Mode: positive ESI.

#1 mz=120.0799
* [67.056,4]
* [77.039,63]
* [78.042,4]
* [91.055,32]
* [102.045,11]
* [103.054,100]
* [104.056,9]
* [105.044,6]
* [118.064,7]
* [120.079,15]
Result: Ion formula C8H10N+; adduct and structure open. Observed at 33 s.
Assigned peaks: 77.039: C6H5+; 91.055: C7H7+; 103.054: C8H7+; 120.079: C8H10N+ (precursor)

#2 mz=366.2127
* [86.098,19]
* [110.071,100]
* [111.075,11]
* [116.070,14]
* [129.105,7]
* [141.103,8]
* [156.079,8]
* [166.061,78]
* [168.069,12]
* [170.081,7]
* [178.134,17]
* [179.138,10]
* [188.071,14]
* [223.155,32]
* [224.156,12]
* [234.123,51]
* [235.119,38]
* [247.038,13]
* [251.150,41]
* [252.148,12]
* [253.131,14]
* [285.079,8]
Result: Likely formula C17H27N5O4 ([M+H]+, ion C17H28N5O4+). Observed at 53 s.
Assigned peaks: 86.098: C5H12N+; 110.071: C5H8N3+; 116.070: C5H10NO2+; 141.103: C7H13N2O+; 166.061: C7H8N3O2+; 170.081: C8H12NO3+; 178.134: C10H16N3+; 179.138: C7H19N2O3+; 188.071: C11H10NO2+; 223.155: C11H19N4O+; 234.123: C12H16N3O2+; 235.119: C11H15N4O2+; 251.150: C12H19N4O2+; 252.148: C16H18N3+
Candidates for C17H27N5O4 [M+H]+, with the chance of each: CC(C)CC(N)C(=O)NC(Cc1cnc[nH]1)C(=O)N1CCCC1C(=O)O 0.47; CCC(C)C(N)C(=O)NC(Cc1cnc[nH]1)C(=O)N1CCCC1C(=O)O 0.11; something else 0.42

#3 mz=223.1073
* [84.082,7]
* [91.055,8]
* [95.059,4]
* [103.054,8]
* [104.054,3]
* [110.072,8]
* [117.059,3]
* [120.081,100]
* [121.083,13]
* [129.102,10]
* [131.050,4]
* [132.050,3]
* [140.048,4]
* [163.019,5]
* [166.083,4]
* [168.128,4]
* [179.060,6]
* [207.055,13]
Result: Likely formula C11H14N2O3 ([M+H]+, ion C11H15N2O3+). Likely class: Carboxylic acids and derivatives. Observed at 58 s.
Assigned peaks: 84.082: C5H10N+; 91.055: C7H7+; 103.054: C8H7+; 120.081: C8H10N+; 140.048: C10H6N+
Candidates for C11H14N2O3 [M+H]+, with the chance of each: Glycyl-phenylalanine, NCC(=O)NC(Cc1ccccc1)C(=O)O 0.26; 2-(methylcarbamoylamino)-3-phenylpropanoic acid, CNC(=O)NC(Cc1ccccc1)C(=O)O 0.04; something else 0.70

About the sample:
Mass spectrometer: impact
Run details: run type: medium control; time: 72 h; medium: LB; setting: static 24-well plate, 37 C
Dataset: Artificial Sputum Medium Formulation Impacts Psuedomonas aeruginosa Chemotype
Keywords: artificial sputum medium, ASM, Biofilm
